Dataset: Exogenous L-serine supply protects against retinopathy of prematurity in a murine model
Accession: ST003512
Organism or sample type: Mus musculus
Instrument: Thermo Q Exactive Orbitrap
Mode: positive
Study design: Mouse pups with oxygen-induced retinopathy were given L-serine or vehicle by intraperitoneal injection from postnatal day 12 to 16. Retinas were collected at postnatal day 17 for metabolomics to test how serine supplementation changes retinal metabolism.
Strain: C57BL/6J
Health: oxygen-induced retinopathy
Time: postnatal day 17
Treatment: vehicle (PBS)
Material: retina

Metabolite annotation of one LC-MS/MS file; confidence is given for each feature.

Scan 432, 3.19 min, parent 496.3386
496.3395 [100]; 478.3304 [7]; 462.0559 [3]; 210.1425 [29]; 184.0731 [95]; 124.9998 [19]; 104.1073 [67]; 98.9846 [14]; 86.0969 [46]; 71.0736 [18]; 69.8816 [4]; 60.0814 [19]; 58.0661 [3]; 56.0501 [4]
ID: lysophosphatidylcholine; LPC 16:0; C24H50NO7P; [M+H]+.
Peak formulas, by exact mass: 496.3395 precursor | 478.3304 C24H49NO6P+ loss of H2O | 184.0731 C5H15NO4P+ | 124.9998 C2H6O4P+ | 104.1073 C5H14NO+ | 98.9846 H4O4P+ | 86.0969 C5H12N+ | 60.0814 C3H10N+ | 56.0501 C3H6N+

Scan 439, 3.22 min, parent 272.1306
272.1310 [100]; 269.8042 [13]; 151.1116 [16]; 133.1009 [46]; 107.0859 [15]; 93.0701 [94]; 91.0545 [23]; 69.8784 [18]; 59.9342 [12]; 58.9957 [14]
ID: Ion formula C13H22NO3S+; adduct and structure open.
Peak formulas, by exact mass: 272.1310 precursor | 151.1116 C10H15O+ loss of C3H7NO2S | 133.1009 C10H13+ loss of C3H9NO3S | 107.0859 C8H11+ loss of C5H11NO3S | 93.0701 C7H9+ loss of C6H13NO3S | 91.0545 C7H7+ loss of C6H15NO3S | 58.9957 C2H3S+

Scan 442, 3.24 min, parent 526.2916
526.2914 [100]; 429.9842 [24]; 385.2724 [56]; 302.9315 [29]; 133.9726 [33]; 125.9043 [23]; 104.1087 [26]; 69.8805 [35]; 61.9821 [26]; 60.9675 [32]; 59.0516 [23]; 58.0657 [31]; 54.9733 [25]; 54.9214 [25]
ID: Level 3: LPE 22:6 | C27H44NO7P | [M+H]+.
Peak formulas, by exact mass: 526.2914 precursor | 58.0657 C3H8N+

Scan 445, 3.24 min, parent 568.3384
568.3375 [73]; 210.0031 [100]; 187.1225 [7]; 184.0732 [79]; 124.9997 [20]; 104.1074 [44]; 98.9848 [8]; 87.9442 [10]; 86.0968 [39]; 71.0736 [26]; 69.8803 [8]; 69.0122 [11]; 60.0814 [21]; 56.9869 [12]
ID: lysophosphatidylcholine; LPC 22:6; C30H50NO7P; [M+H]+.
Peak formulas, by exact mass: 568.3375 precursor | 184.0732 C5H15NO4P+ | 124.9997 C2H6O4P+ | 104.1074 C5H14NO+ | 98.9848 H4O4P+ | 86.0968 C5H12N+ | 60.0814 C3H10N+

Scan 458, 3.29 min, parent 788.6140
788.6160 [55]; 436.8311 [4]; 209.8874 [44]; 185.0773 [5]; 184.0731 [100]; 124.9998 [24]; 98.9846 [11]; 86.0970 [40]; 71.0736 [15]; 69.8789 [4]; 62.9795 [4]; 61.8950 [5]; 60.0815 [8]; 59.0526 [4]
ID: Level 3: PC 36:1 | C44H86NO8P | [M+H]+.
Peak formulas, by exact mass: 788.6160 precursor | 184.0731 C5H15NO4P+ | 124.9998 C2H6O4P+ | 98.9846 H4O4P+ | 86.0970 C5H12N+ | 60.0815 C3H10N+

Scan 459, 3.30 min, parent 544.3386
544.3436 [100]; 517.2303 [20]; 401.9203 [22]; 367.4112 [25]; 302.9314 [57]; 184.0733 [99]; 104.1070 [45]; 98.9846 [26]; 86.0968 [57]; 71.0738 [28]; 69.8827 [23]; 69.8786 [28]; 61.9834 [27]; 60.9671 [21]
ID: Ion formula C28H51NO7P+; adduct and structure open.
Peak formulas, by exact mass: 544.3436 precursor | 184.0733 C5H15NO4P+ | 104.1070 C5H14NO+ | 98.9846 H4O4P+ | 86.0968 C5H12N+

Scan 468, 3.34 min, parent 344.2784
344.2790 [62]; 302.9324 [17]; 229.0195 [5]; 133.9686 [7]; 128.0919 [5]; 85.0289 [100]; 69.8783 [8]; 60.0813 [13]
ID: Ion formula C19H38NO4+; adduct and structure open. Likely class: Fatty Acyls.
Peak formulas, by exact mass: 344.2790 precursor | 85.0289 C4H5O2+ | 60.0813 C3H10N+

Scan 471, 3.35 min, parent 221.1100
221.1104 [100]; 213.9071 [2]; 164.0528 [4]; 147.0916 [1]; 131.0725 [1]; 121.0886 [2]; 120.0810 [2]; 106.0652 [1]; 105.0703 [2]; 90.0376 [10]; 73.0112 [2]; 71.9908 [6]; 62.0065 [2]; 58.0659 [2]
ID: Putatively Xylazine (C12H16N2S, [M+H]+): Cc1cccc(C)c1NC1=NCCCS1.
Peak formulas, by exact mass: 221.1104 precursor | 164.0528 C9H10NS+ loss of C3H7N | 147.0916 C9H11N2+ loss of C3H6S | 131.0725 C9H9N+• | 121.0886 C8H11N+• | 120.0810 C8H10N+ (piece *Nc1c(C)cccc1C) | 106.0652 C7H8N+ loss of C5H9NS | 105.0703 C8H9+ (piece *c1c(C)cccc1C) | 90.0376 C3H8NS+ loss of C9H9N | 73.0112 C3H5S+ loss of C9H12N2 | 71.9908 C2H2NS+ loss of C10H15N | 62.0065 CH4NS+ loss of C11H13N | 58.0659 C3H8N+ loss of C9H9NS

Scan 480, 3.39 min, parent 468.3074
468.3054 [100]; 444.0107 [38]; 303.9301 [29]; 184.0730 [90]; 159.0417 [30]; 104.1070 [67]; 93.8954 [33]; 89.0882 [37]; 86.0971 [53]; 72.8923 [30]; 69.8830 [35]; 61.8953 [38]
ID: lysophosphatidylcholine; LPC 14:0; C22H46NO7P; [M+H]+.
Peak formulas, by exact mass: 468.3054 precursor | 184.0730 C5H15NO4P+ | 159.0417 C3H12O5P+ | 104.1070 C5H14NO+ | 86.0971 C5H12N+

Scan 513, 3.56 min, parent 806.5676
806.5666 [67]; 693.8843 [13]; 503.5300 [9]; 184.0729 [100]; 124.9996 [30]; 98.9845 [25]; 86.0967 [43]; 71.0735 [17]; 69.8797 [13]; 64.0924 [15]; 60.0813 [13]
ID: [M+H]+ of PC 38:6, C46H80NO8P (rule-based lipid annotation).
Peak formulas, by exact mass: 806.5666 precursor | 184.0729 C5H15NO4P+ | 124.9996 C2H6O4P+ | 98.9845 H4O4P+ | 86.0967 C5H12N+ | 60.0813 C3H10N+

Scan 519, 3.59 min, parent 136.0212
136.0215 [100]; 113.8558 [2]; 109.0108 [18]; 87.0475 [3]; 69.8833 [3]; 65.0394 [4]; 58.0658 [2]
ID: Ion formula C7H6NS+; adduct and structure open. May be an in-source fragment.
Peak formulas, by exact mass: 136.0215 precursor | 109.0108 C6H5S+ loss of HCN | 65.0394 C5H5+ loss of C2HNS

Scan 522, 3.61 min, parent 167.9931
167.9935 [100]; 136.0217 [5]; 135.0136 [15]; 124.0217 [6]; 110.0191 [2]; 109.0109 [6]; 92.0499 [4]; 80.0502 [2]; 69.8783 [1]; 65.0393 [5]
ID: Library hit: 2-Mercaptobenzothiazole; C7H5NS2; [M+H]+; [nH]1c(=S)sc2ccccc12.
Peak formulas, by exact mass: 167.9935 precursor | 136.0217 C7H6NS+ loss of S | 135.0136 C7H5NS+• | 124.0217 C6H6NS+ loss of CS | 110.0191 C6H6S+• | 109.0109 C6H5S+ loss of CHNS | 92.0499 C6H6N+ loss of CS2 | 65.0393 C5H5+ loss of C2HNS2

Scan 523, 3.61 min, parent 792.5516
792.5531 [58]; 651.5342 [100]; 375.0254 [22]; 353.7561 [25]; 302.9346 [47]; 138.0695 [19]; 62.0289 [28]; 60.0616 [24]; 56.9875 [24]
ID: PE 40:6, C45H78NO8P, [M+H]+; phosphatidylethanolamine by its class-specific fragments.

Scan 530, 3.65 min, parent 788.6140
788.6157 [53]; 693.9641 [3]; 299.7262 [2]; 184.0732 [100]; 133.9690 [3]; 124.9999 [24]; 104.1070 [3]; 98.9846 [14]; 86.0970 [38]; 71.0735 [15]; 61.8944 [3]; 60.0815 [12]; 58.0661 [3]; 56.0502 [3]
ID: Level 3: PC 36:1 | C44H86NO8P | [M+H]+.
Peak formulas, by exact mass: 788.6157 precursor | 184.0732 C5H15NO4P+ | 124.9999 C2H6O4P+ | 98.9846 H4O4P+ | 86.0970 C5H12N+ | 60.0815 C3H10N+

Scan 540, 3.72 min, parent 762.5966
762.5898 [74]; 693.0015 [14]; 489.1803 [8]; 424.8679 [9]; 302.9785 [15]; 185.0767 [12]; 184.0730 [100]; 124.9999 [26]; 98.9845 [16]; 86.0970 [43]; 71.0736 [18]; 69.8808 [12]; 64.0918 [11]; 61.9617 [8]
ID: PC 34:0, C42H84NO8P, [M+H]+; phosphatidylcholine by its class-specific fragments.
Peak formulas, by exact mass: 184.0730 C5H15NO4P+ | 124.9999 C2H6O4P+ | 98.9845 H4O4P+ | 86.0970 C5H12N+

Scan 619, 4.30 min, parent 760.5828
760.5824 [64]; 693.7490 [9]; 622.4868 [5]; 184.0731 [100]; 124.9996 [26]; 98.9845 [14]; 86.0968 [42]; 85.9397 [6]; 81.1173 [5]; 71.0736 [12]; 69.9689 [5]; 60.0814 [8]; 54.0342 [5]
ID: Lipid: PC 34:1 (C42H82NO8P, [M+H]+).
Peak formulas, by exact mass: 760.5824 precursor | 184.0731 C5H15NO4P+ | 124.9996 C2H6O4P+ | 98.9845 H4O4P+ | 86.0968 C5H12N+ | 60.0814 C3H10N+ | 54.0342 C3H4N+

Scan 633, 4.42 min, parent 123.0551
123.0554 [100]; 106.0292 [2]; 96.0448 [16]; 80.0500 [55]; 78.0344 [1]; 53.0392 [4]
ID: C6H6N2O, seen as [M+H]+. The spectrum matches Nicotinamide, NC(=O)c1cccnc1 (MSI level 2).
Peak formulas, by exact mass: 123.0554 precursor | 106.0292 C6H4NO+ loss of NH3 | 96.0448 C5H6NO+ loss of HCN | 80.0500 C5H6N+ loss of HNCO | 78.0344 C5H4N+ loss of CH3NO | 53.0392 C4H5+ loss of C2H2N2O

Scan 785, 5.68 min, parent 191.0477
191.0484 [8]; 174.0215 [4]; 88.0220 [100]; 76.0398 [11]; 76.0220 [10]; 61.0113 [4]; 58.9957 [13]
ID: Likely formula C6H10N2O3S ([M+H]+, ion C6H11N2O3S+).
Peak formulas, by exact mass: 191.0484 precursor | 174.0215 C6H8NO3S+ loss of NH3 | 88.0220 C3H6NS+ loss of C3H5NO3 | 76.0398 C2H6NO2+ loss of C4H5NOS | 76.0220 C2H6NS+ loss of C4H5NO3 | 58.9957 C2H3S+ loss of C4H8N2O3
Possible structures for C6H10N2O3S [M+H]+ (probability): 2-[[(4R)-1,3-thiazolidine-4-carbonyl]amino]acetic acid, O=C(O)CNC(=O)C1CSCN1 (in silico) 0.19 | none of these 0.81

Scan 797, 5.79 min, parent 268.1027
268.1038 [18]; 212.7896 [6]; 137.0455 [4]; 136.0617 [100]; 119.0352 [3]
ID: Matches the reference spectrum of Adenosine. Formula C10H13N5O4, ion [M+H]+, structure Nc1ncnc2c1ncn2C1OC(CO)C(O)C1O.
Peak formulas, by exact mass: 268.1038 precursor | 137.0455 C5H5N4O+ loss of C5H9NO3 | 136.0617 C5H6N5+ protonated adenine | 119.0352 C5H3N4+ loss of C5H11NO4

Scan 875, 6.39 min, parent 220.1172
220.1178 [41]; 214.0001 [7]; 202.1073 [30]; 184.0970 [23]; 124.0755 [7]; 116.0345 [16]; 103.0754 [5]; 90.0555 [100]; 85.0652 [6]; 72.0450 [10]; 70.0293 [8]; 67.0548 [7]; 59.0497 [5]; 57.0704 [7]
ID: Neutral formula C9H17NO5 ([M+H]+); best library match pantothenic acid, SMILES CC(C)(CO)C(O)C(=O)NCCC(=O)O.
Peak formulas, by exact mass: 220.1178 precursor | 202.1073 C9H16NO4+ loss of H2O | 184.0970 C9H14NO3+ loss of 2 H2O | 124.0755 C7H10NO+ loss of C2H8O4 | 116.0345 C4H6NO3+ (piece *C(=O)NCCC(=O)O) | 103.0754 C5H11O2+ (piece *C(O)C(C)(C)CO) | 90.0555 C3H8NO2+ loss of C6H10O3 | 85.0652 C5H9O+ loss of C4H9NO4 | 72.0450 C3H6NO+ loss of C6H12O4 | 70.0293 C3H4NO+ loss of C6H14O4 | 67.0548 C5H7+ loss of C4H11NO5 | 59.0497 C3H7O+ loss of C6H11NO4 | 57.0704 C4H9+ loss of C5H9NO5

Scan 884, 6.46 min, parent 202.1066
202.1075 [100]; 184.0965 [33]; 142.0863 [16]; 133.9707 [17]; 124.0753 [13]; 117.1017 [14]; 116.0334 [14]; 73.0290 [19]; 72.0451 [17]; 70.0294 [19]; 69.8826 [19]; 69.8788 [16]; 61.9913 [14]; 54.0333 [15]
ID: Ion formula C9H16NO4+; adduct and structure open.
Peak formulas, by exact mass: 202.1075 precursor | 184.0965 C9H14NO3+ loss of H2O | 142.0863 C7H12NO2+ loss of C2H4O2 | 124.0753 C7H10NO+ loss of C2H6O3 | 116.0334 C4H6NO3+ loss of C5H10O | 73.0290 C3H5O2+ loss of C6H11NO2 | 72.0451 C3H6NO+ loss of C6H10O3 | 70.0294 C3H4NO+ loss of C6H12O3 | 54.0333 C3H4N+ loss of C6H12O4
Possible structures for C9H17NO5 [M+H-H2O]+ (probability): pantothenic acid, CC(C)(CO)C(O)C(=O)NCCC(=O)O 0.30 | none of these 0.70

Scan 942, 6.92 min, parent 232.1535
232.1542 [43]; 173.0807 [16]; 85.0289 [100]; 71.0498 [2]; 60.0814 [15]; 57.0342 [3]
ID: CAR 4:0, C11H22NO4, [M]+ (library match).
Peak formulas, by exact mass: 232.1542 precursor | 173.0807 C8H13O4+ loss of C3H9N | 85.0289 C4H5O2+ loss of C7H17NO2 | 71.0498 C4H7O+ loss of C7H15NO3 | 60.0814 C3H10N+ loss of C8H12O4 | 57.0342 C3H5O+ loss of C8H17NO3

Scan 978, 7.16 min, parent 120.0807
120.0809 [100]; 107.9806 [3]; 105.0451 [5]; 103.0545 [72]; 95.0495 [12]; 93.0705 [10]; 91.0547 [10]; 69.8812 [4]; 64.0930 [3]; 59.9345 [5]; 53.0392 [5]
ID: Ion formula C8H10N+; adduct and structure open.
Peak formulas, by exact mass: 120.0809 precursor | 103.0545 C8H7+ loss of NH3 | 93.0705 C7H9+ loss of HCN | 91.0547 C7H7+ loss of CH3N | 53.0392 C4H5+ loss of C4H5N

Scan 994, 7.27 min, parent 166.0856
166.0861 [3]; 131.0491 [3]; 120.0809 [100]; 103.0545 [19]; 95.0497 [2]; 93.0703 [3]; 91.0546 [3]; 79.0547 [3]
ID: Neutral formula C9H11NO2 ([M+H]+); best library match Phenylalanine, SMILES NC(Cc1ccccc1)C(=O)O.
Peak formulas, by exact mass: 166.0861 precursor | 131.0491 C9H7O+ loss of H2O + NH3 | 120.0809 C8H10N+ loss of CH2O2 | 103.0545 C8H7+ loss of CH5NO2 | 93.0703 C7H9+ loss of C2H3NO2 | 91.0546 C7H7+ loss of C2H5NO2 | 79.0547 C6H7+ loss of C3H5NO2

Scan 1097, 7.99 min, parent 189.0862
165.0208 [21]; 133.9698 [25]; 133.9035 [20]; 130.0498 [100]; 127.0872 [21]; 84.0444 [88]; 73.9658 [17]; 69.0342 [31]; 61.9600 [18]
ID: Ion formula C7H13N2O4+; adduct and structure open. Likely class: Carboxylic acids and derivatives.
Peak formulas, by exact mass: 130.0498 C5H8NO3+ loss of C2H5NO | 127.0872 C6H11N2O+ loss of CH2O3 | 84.0444 C4H6NO+ loss of C3H7NO3 | 69.0342 C4H5O+ loss of C3H8N2O3
Possible structures for C7H12N2O4 [M+H]+ (probability): Aceglutamide, CC(=O)NC(CCC(N)=O)C(=O)O 0.35 | 5-acetamido-2-amino-5-oxopentanoic acid, CC(=O)NC(=O)CCC(N)C(=O)O 0.03 | none of these 0.62

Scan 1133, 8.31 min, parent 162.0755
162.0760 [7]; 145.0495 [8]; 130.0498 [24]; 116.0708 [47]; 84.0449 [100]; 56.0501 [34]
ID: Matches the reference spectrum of Glutamic acid gamma methyl ester. Formula C6H11NO4, ion [M+H]+, structure C(=O)(CCC(N)C(=O)O)OC.
Peak formulas, by exact mass: 162.0760 precursor | 145.0495 C6H9O4+ loss of NH3 | 130.0498 C5H8NO3+ loss of CH4O | 116.0708 C5H10NO2+ loss of CH2O2 | 84.0449 C4H6NO+ loss of C2H6O3 | 56.0501 C3H6N+ loss of C3H6O4

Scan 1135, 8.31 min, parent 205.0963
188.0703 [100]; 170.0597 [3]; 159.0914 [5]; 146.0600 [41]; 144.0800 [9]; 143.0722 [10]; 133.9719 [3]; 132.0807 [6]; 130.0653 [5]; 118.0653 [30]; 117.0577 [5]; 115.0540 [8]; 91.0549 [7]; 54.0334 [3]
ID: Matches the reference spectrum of Tryptophan. Formula C11H12N2O2, ion [M+H]+, structure NC(Cc1c[nH]c2ccccc12)C(=O)O.
Peak formulas, by exact mass: 188.0703 C11H10NO2+ loss of NH3 | 170.0597 C11H8NO+ loss of H2O + NH3 | 159.0914 C10H11N2+ tryptophan immonium | 146.0600 C9H8NO+ loss of C2H5NO | 144.0800 C10H10N+ loss of CH3NO2 | 132.0807 C9H10N+ (piece *Cc1c[nH]c2ccccc12) | 130.0653 C9H8N+ indolylmethyl (quinolinium) | 118.0653 C8H8N+ (piece *c1c[nH]c2ccccc12) | 115.0540 C9H7+ loss of C2H6N2O2 | 91.0549 C7H7+ loss of C4H6N2O2

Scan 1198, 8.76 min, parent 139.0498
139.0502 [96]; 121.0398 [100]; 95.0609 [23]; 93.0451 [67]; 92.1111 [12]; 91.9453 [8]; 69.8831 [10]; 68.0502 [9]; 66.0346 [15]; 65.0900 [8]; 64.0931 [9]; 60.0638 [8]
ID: Level 2: Urocanic acid | C6H6N2O2 | [M+H]+ | [nH]1cncc1C=CC(=O)O.
Peak formulas, by exact mass: 139.0502 precursor | 121.0398 C6H5N2O+ loss of H2O | 95.0609 C5H7N2+ loss of CO2 | 93.0451 C5H5N2+ loss of CH2O2 | 68.0502 C4H6N+ loss of C2HNO2 | 66.0346 C4H4N+ loss of C2H3NO2

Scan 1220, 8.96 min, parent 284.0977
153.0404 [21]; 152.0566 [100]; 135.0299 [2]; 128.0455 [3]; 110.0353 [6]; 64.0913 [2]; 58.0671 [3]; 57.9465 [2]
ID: Likely formula C10H13N5O5 ([M+H]+, ion C10H14N5O5+).
Peak formulas, by exact mass: 153.0404 C5H5N4O2+ loss of C5H9NO3 | 152.0566 C5H6N5O+ loss of C5H8O4 | 110.0353 C4H4N3O+ loss of C6H10N2O4
Possible structures for C10H13N5O5 [M+H]+ (probability): Guanosine, Nc1nc2c(ncn2C2OC(CO)C(O)C2O)c(=O)[nH]1 0.43 | none of these 0.57

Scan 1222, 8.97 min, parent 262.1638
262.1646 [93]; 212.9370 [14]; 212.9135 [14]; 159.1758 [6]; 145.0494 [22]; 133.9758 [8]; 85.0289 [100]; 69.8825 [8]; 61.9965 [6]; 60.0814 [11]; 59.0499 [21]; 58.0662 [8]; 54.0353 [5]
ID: [M+H]+ of CAR 5:0;O, C12H23NO5 (rule-based lipid annotation).
Peak formulas, by exact mass: 262.1646 precursor | 145.0494 C6H9O4+ loss of C6H15NO | 85.0289 C4H5O2+ loss of C8H19NO3 | 60.0814 C3H10N+ | 59.0499 C3H7O+ | 58.0662 C3H8N+
